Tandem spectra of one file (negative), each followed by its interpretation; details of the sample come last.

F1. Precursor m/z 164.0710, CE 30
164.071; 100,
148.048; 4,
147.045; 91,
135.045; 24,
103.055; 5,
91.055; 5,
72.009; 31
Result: Composition C9H10NO2-; not identified further. Likely class: Carboxylic acids and derivatives. Possibly formed in the source. tR 2.5 min.
Peaks: 72.009 C2H2NO2- (C7H8 lost); 91.055 C7H7- (C2H3NO2 lost); 103.055 C8H7- (CH3NO2 lost); 135.045 C8H7O2- (CH3N lost); 147.045 C9H7O2- (NH3 lost); 164.071 C9H10NO2- (precursor)

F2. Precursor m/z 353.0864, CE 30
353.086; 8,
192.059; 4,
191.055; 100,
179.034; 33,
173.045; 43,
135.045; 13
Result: C16H18O9, seen as [M-H]-. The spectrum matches Cryptochlorogenic acid, O=C(C=Cc1ccc(O)c(O)c1)OC1C(O)CC(O)(C(=O)O)CC1O (MSI level 2). Regioisomers cannot be ruled out by MS2. Compound class: Organooxygen compounds. tR 2.5 min.
Peaks: 135.045 C8H7O2- from *C=Cc1ccc(O)c(O)c1; 173.045 C7H9O5- from *C1C(O)CC(O)(C(=O)O)CC1O; 179.034 C9H7O4- caffeate; 191.055 C7H11O6- quinate; 353.086 C16H17O9- (precursor)

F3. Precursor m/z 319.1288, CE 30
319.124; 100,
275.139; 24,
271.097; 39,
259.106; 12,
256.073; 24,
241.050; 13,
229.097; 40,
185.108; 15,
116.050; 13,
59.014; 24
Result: No annotation. tR 2.5 min.

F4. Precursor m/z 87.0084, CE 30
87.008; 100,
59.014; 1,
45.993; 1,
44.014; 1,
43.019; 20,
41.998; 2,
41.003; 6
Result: Composition C3H3O3-; not identified further. tR 2.5 min.
Peaks: 41.003 C2HO- (CH2O2 lost); 43.019 C2H3O- (CO2 lost); 59.014 C2H3O2- (CO lost); 87.008 C3H3O3- (precursor)

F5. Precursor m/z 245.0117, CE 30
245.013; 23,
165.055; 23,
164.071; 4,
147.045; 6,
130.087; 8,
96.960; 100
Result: C9H9O6S-; most likely C9H10O6S as [M-H]-. No structure assigned. tR 2.5 min.
Peaks: 96.960 HO4S-; 147.045 C9H7O2- (H2O4S lost); 165.055 C9H9O3- (SO3 lost); 245.013 C9H9O6S- (precursor)

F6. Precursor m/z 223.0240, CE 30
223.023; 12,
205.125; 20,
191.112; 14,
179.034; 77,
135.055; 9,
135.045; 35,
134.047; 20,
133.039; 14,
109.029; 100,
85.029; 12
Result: Composition C10H7O6-; not identified further. tR 2.5 min.
Peaks: 109.029 C6H5O2-; 135.045 C8H7O2- (C2O4 lost); 179.034 C9H7O4- (CO2 lost); 223.023 C10H7O6- (precursor)

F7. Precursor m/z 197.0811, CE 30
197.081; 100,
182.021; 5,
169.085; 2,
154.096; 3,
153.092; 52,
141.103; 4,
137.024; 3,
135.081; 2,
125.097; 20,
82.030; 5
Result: C10H13O4-; most likely C10H14O4 as [M-H]-. No structure assigned. tR 2.5 min.
Peaks: 125.097 C8H13O- (C2O3 lost); 135.081 C9H11O- (CH2O3 lost); 137.024 C7H5O3- (C3H8O lost); 153.092 C9H13O2- (CO2 lost); 197.081 C10H13O4- (precursor)

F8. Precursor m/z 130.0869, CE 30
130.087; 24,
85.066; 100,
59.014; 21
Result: Composition C6H12NO2-; not identified further. tR 2.5 min.
Peaks: 59.014 C2H3O2- (C4H9N lost); 85.066 C5H9O- (CH3NO lost); 130.087 C6H12NO2- (precursor)

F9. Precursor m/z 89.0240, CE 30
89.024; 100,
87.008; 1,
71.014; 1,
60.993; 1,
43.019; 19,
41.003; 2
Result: Composition C3H5O3-; not identified further. tR 2.5 min.
Peaks: 41.003 C2HO- (CH4O2 lost); 43.019 C2H3O- (CH2O2 lost); 71.014 C3H3O2- (H2O lost); 89.024 C3H5O3- (precursor)

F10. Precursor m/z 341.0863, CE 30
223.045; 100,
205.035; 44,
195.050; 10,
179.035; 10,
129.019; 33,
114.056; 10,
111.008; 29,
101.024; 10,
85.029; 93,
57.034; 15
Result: Composition C15H17O9-; not identified further. tR 2.5 min.
Peaks: 57.034 C3H5O-; 85.029 C4H5O2-; 101.024 C4H5O3-; 111.008 C5H3O3-; 129.019 C5H5O4-; 179.035 C9H7O4-; 195.050 C6H11O7-; 205.035 C7H9O7-; 223.045 C7H11O8-

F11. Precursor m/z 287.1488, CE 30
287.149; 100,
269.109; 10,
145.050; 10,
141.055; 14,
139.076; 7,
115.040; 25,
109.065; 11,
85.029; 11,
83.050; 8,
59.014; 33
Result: Composition C14H23O6-; not identified further. tR 2.5 min.
Peaks: 59.014 C2H3O2-; 83.050 C5H7O-; 85.029 C4H5O2-; 109.065 C7H9O-; 115.040 C5H7O3-; 139.076 C8H11O2-; 141.055 C7H9O3-; 145.050 C6H9O4-; 287.149 C14H23O6- (precursor)

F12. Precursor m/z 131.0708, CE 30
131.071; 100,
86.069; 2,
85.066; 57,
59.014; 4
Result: Composition C6H11O3-; not identified further. tR 2.5 min.
Peaks: 59.014 C2H3O2- (C4H8O lost); 85.066 C5H9O- (CH2O2 lost); 131.071 C6H11O3- (precursor)

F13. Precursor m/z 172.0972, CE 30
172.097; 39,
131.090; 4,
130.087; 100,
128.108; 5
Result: Composition C8H14NO3-; not identified further. Likely class: Carboxylic acids and derivatives. tR 2.5 min.
Peaks: 128.108 C7H14NO- (CO2 lost); 130.087 C6H12NO2- (C2H2O lost); 172.097 C8H14NO3- (precursor)

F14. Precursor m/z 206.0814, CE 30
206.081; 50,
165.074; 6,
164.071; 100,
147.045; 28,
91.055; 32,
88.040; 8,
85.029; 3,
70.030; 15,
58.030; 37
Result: Putatively N-acetylphenylalanine (C11H13NO3, [M-H]-): CC(=O)NC(Cc1ccccc1)C(=O)O. Belongs to Organic acids and derivatives / Carboxylic acids and derivatives. tR 2.5 min.
Peaks: 58.030 C2H4NO-; 70.030 C3H4NO-; 91.055 C7H7- from *Cc1ccccc1; 147.045 C9H7O2- from *C(Cc1ccccc1)C(=O)O; 164.071 C9H10NO2- (C2H2O lost); 206.081 C11H12NO3- (precursor)

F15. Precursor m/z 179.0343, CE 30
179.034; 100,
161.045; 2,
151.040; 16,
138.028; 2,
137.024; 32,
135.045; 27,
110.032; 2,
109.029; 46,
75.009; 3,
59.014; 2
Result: Composition C9H7O4-; not identified further. Possibly formed in the source. tR 2.6 min.
Peaks: 59.014 C2H3O2-; 75.009 C2H3O3-; 109.029 C6H5O2- (C3H2O2 lost); 135.045 C8H7O2- (CO2 lost); 137.024 C7H5O3- (C2H2O lost); 151.040 C8H7O3- (CO lost); 179.034 C9H7O4- (precursor)

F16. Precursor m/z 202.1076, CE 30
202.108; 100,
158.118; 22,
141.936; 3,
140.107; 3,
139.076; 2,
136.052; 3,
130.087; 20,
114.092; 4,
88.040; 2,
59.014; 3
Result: Composition C9H16NO4-; not identified further. Likely class: Carboxylic acids and derivatives. tR 2.6 min.
Peaks: 59.014 C2H3O2-; 88.040 C3H6NO2-; 114.092 C6H12NO- (C3H4O3 lost); 130.087 C6H12NO2- (C3H4O2 lost); 136.052 C8H8O2-•; 139.076 C8H11O2- (CH5NO2 lost); 140.107 C8H14NO- (CH2O3 lost); 158.118 C8H16NO2- (CO2 lost); 202.108 C9H16NO4- (precursor)

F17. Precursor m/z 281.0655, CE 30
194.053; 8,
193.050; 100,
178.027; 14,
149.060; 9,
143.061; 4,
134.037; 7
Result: C13H13O7-; most likely C13H14O7 as [M-H]-. No structure assigned. Likely class: Cinnamic acids and derivatives. tR 2.6 min.
Peaks: 149.060 C9H9O2-; 178.027 C9H6O4-•; 193.050 C10H9O4- (C3H4O3 lost)

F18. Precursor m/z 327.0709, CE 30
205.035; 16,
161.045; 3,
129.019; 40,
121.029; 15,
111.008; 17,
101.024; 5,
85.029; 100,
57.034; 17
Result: Composition C14H15O9-; not identified further. tR 2.6 min.
Peaks: 57.034 C3H5O-; 85.029 C4H5O2-; 101.024 C4H5O3-; 111.008 C5H3O3-; 121.029 C7H5O2-; 129.019 C5H5O4-; 205.035 C7H9O7-

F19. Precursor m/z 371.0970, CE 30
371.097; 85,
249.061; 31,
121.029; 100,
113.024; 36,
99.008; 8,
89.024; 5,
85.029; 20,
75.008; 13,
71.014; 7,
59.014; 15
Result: Putatively 6-(3-benzoyloxy-2-hydroxypropoxy)-3,4,5-trihydroxyoxane-2-carboxylic acid (C16H20O10, [M-H]-): O=C(OCC(O)COC1OC(C(=O)O)C(O)C(O)C1O)c1ccccc1 A positional isomer or stereoisomer could give the same spectrum. Compound class: Organic oxygen compounds > Organooxygen compounds. tR 2.6 min.
Peaks: 59.014 C2H3O2-; 71.014 C3H3O2-; 75.008 C2H3O3-; 85.029 C4H5O2-; 89.024 C3H5O3-; 99.008 C4H3O3-; 113.024 C5H5O3-; 121.029 C7H5O2-; 249.061 C9H13O8-; 371.097 C16H19O10- (precursor)

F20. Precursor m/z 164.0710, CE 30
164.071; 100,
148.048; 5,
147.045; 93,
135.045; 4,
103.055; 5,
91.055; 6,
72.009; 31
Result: [M-H]-, C9H11NO2, c1(CC(N)C(=O)O)ccccc1, Phenylalanine [level 2]. Belongs to Carboxylic acids and derivatives. Co-elutes with F14, which gives this ion as a fragment: possibly formed in the source. tR 2.6 min.
Peaks: 72.009 C2H2NO2- (C7H8 lost); 91.055 C7H7- from *Cc1ccccc1; 103.055 C8H7- (CH3NO2 lost); 147.045 C9H7O2- (NH3 lost); 164.071 C9H10NO2- (precursor)

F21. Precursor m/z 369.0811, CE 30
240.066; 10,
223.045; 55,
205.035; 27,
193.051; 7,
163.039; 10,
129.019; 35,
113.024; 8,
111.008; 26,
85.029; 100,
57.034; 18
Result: C16H17O10-; most likely C16H18O10 as [M-H]-. No structure assigned. tR 2.6 min.
Chance of each structure for C16H18O10 [M-H]-: COC(C(O)C(=O)O)C(O)C(OC(=O)C=Cc1ccc(O)cc1)C(=O)O (in silico) (0.09); COC(C(OC(=O)C=Cc1ccc(O)cc1)C(=O)O)C(O)C(O)C(=O)O (in silico) (0.04); other (0.87)
Peaks: 57.034 C3H5O-; 85.029 C4H5O2-; 111.008 C5H3O3-; 113.024 C5H5O3-; 129.019 C5H5O4-; 163.039 C9H7O3-; 193.051 C10H9O4-; 205.035 C7H9O7-; 223.045 C7H11O8-

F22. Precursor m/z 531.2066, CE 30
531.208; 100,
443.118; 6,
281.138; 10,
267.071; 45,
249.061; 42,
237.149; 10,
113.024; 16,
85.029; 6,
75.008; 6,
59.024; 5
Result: Composition C24H35O13-; not identified further. tR 2.6 min.
Peaks: 75.008 C2H3O3-; 85.029 C4H5O2-; 113.024 C5H5O3-; 237.149 C14H21O3-; 249.061 C9H13O8-; 267.071 C9H15O9-; 281.138 C15H21O5-; 443.118 C19H23O12- (C5H12O lost); 531.208 C24H35O13- (precursor)

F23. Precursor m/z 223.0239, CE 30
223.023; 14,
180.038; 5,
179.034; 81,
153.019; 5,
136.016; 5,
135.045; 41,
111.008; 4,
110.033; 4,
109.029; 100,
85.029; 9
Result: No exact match. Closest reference: 3-[(1-Carboxyvinyl)oxy]benzoic acid, C=C(Oc1cccc(C(=O)O)c1)C(=O)O ([M-H]- 207.0299), shifted by +15.9949 (+O). That gives C10H8O6 ([M-H]-). The link is tentative. tR 2.6 min.
Peaks: 109.029 C6H5O2-; 135.045 C8H7O2- (C2O4 lost); 153.019 C7H5O4- (C3H2O2 lost); 179.034 C9H7O4- (CO2 lost); 223.023 C10H7O6- (precursor)

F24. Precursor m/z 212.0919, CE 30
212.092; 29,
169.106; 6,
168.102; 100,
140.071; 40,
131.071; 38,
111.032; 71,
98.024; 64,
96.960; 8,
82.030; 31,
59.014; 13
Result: Composition C10H14NO4-; not identified further. Likely class: Carboxylic acids and derivatives. tR 2.6 min.
Peaks: 59.014 C2H3O2-; 82.030 C4H4NO-; 98.024 C4H4NO2-; 111.032 C5H5NO2-•; 131.071 C6H11O3- (C4H3NO lost); 140.071 C7H10NO2- (C3H4O2 lost); 168.102 C9H14NO2- (CO2 lost); 212.092 C10H14NO4- (precursor)

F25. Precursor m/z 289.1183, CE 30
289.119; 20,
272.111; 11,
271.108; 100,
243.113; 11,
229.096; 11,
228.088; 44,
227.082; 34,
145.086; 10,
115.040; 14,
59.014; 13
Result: Composition C15H17N2O4-; not identified further. tR 2.6 min.
Peaks: 59.014 C2H3O2-; 115.040 C5H7O3-; 145.086 C7H13O3-; 227.082 C13H11N2O2- (C2H6O2 lost); 243.113 C14H15N2O2- (CH2O2 lost); 271.108 C15H15N2O3- (H2O lost); 289.119 C15H17N2O4- (precursor)

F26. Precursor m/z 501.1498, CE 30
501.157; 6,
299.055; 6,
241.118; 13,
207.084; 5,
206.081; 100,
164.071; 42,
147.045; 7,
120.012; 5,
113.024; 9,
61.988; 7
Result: Composition C24H25N2O10-; not identified further. tR 2.6 min.
Chance of each structure for C12H13NO5 [2M-H]-: n-carboxyacetyl-d-phenylalanine, O=C(O)CC(=O)NC(Cc1ccccc1)C(=O)O (0.30); 2-acetamido-2-benzylpropanedioic acid, CC(=O)NC(Cc1ccccc1)(C(=O)O)C(=O)O (0.04); other (0.66)
Peaks: 113.024 C5H5O3-; 147.045 C9H7O2-; 164.071 C9H10NO2-; 206.081 C11H12NO3-; 241.118 C11H17N2O4-; 299.055 C16H11O6-

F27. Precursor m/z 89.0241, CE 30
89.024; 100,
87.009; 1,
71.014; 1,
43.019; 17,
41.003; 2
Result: Composition C3H5O3-; not identified further. Possibly formed in the source. tR 2.6 min.
Peaks: 41.003 C2HO- (CH4O2 lost); 43.019 C2H3O- (CH2O2 lost); 71.014 C3H3O2- (H2O lost); 89.024 C3H5O3- (precursor)

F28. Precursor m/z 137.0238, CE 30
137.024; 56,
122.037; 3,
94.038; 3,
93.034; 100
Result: Composition C7H5O3-; not identified further. Possibly formed in the source. tR 2.6 min.
Peaks: 93.034 C6H5O- (CO2 lost); 137.024 C7H5O3- (precursor)

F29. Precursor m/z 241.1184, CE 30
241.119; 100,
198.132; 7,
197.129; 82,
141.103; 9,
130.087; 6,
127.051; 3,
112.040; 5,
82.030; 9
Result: C11H17N2O4-; most likely C11H18N2O4 as [M-H]-. No structure assigned. Likely class: Carboxylic acids and derivatives. tR 2.6 min.
Chance of each structure for C11H18N2O4 [M-H]-: Pyroglutamylleucine, CC(C)CC(NC(=O)C1CCC(=O)N1)C(=O)O (0.41); PyroglutamylIsoleucine, CCC(C)C(NC(=O)C1CCC(=O)N1)C(=O)O (0.28); 2-[(5-oxopyrrolidine-2-carbonyl)amino]hexanoic acid, CCCCC(NC(=O)C1CCC(=O)N1)C(=O)O (0.05); other (0.26)
Peaks: 82.030 C4H4NO-; 112.040 C5H6NO2-; 130.087 C6H12NO2-; 141.103 C7H13N2O-; 197.129 C10H17N2O2- (CO2 lost); 241.119 C11H17N2O4- (precursor)

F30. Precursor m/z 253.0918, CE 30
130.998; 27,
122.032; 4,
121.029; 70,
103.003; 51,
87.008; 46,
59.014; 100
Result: Composition C9H17O8-; not identified further. tR 2.6 min.
Peaks: 59.014 C2H3O2-; 87.008 C3H3O3-; 103.003 C3H3O4-; 121.029 C7H5O2-; 130.998 C4H3O5-

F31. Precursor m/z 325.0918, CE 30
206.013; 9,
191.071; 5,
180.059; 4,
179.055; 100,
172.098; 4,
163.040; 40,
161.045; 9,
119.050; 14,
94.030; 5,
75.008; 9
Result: C15H17O8-; most likely C15H18O8 as [M-H]-. No structure assigned. tR 2.6 min.
Peaks: 75.008 C2H3O3-; 119.050 C8H7O-; 161.045 C6H9O5-; 163.040 C9H7O3-; 179.055 C6H11O6-; 191.071 C11H11O3-

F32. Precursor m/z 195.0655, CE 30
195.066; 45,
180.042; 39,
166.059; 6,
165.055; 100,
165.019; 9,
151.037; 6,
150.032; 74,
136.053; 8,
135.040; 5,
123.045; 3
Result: Composition C10H11O4-; not identified further. tR 2.6 min.
Peaks: 150.032 C8H6O3-•; 165.019 C8H5O4- (C2H6 lost); 165.055 C9H9O3- (CH2O lost); 180.042 C9H8O4-•; 195.066 C10H11O4- (precursor)

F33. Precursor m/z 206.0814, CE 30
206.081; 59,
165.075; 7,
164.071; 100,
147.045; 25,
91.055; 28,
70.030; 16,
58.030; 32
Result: [M-H]- of N-acetylphenylalanine (C11H13NO3); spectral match. CC(=O)NC(Cc1ccccc1)C(=O)O. Belongs to Organic acids and derivatives / Carboxylic acids and derivatives. tR 2.7 min.
Peaks: 58.030 C2H4NO-; 70.030 C3H4NO-; 91.055 C7H7- from *Cc1ccccc1; 147.045 C9H7O2- from *C(Cc1ccccc1)C(=O)O; 164.071 C9H10NO2- (C2H2O lost); 206.081 C11H12NO3- (precursor)

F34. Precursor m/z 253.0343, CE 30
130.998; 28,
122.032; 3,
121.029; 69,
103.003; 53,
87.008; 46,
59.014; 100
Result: Composition C11H9O7-; not identified further. Likely class: Benzene and substituted derivatives. tR 2.7 min.
Peaks: 59.014 C2H3O2-; 87.008 C3H3O3-; 103.003 C3H3O4-; 121.029 C7H5O2-; 130.998 C4H3O5-

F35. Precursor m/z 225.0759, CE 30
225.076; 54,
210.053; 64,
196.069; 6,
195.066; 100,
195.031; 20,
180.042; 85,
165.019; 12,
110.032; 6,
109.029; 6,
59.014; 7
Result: C11H13O5-; most likely C11H14O5 as [M-H]-. No structure assigned. Likely class: Organooxygen compounds. tR 2.7 min.
Chance of each structure for C11H14O5 [M-H]-: COc1cc(C(=O)CCO)cc(OC)c1O (0.16); COc1cc(C(=O)CCO)cc(CO)c1O (0.03); 3-hydroxy-1-(2-hydroxy-4,5-dimethoxyphenyl)propan-1-one, COc1cc(O)c(C(=O)CCO)cc1OC (0.03); other (0.78)
Peaks: 59.014 C2H3O2-; 109.029 C6H5O2-; 165.019 C8H5O4- (C3H8O lost); 180.042 C9H8O4-•; 195.066 C10H11O4- (CH2O lost); 210.053 C10H10O5-•; 225.076 C11H13O5- (precursor)

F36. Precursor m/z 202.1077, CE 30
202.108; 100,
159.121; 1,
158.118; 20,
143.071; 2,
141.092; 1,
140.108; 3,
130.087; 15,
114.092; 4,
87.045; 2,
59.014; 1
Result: Composition C9H16NO4-; not identified further. Likely class: Carboxylic acids and derivatives. tR 2.7 min.
Peaks: 59.014 C2H3O2-; 87.045 C4H7O2-; 114.092 C6H12NO- (C3H4O3 lost); 130.087 C6H12NO2- (C3H4O2 lost); 140.108 C8H14NO- (CH2O3 lost); 141.092 C8H13O2- (CH3NO2 lost); 143.071 C7H11O3- (C2H5NO lost); 158.118 C8H16NO2- (CO2 lost); 202.108 C9H16NO4- (precursor)

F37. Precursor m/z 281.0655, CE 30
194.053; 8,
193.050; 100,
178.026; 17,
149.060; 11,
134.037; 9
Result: C13H13O7-; most likely C13H14O7 as [M-H]-. No structure assigned. Likely class: Cinnamic acids and derivatives. tR 2.7 min.
Peaks: 149.060 C9H9O2-; 178.026 C9H6O4-•; 193.050 C10H9O4- (C3H4O3 lost)

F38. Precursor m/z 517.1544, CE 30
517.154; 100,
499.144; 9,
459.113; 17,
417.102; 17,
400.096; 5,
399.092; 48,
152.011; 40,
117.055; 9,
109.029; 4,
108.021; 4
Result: C22H29O14-; most likely C22H30O14 as [M-H]-. No structure assigned. Likely class: Organooxygen compounds. tR 2.7 min.
Chance of each structure for C22H30O14 [M-H]-: CC(C)(O)CC(=O)OCC1(O)COC(OC2C(Oc3ccc(O)c(C(=O)O)c3)OCC(O)C2O)C1O (in silico) (0.21); other (0.79)
Peaks: 109.029 C6H5O2-; 117.055 C5H9O3-; 152.011 C7H4O4-•; 399.092 C17H19O11-; 417.102 C17H21O12-; 459.113 C19H23O13- (C3H6O lost); 499.144 C22H27O13- (H2O lost); 517.154 C22H29O14- (precursor)

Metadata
Organism: Medicago sativa (alfalfa silage)
Mass spectrometer: Thermo Orbitrap Exploris 120
Preparation in this study: Freeze-dried silage extracted with methanol:acetonitrile:water (2:2:1) with internal standards, sonicated. Kinetex C18 UPLC, Orbitrap Exploris 120, positive and negative ESI, data-dependent MS/MS.
Method: negative mode
Material: alfalfa silage
Treatment: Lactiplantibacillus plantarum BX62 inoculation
This injection: chromatography: Reversed phase; Phenomenex Kinetex HILIC (50 x 2.1 mm, 2.6 μm); sample source: BX62 Silage
Study: Silage-derived flavonoids reprogram rumen microbiota to improve milk fat synthesis via rumen-mammary gland axis
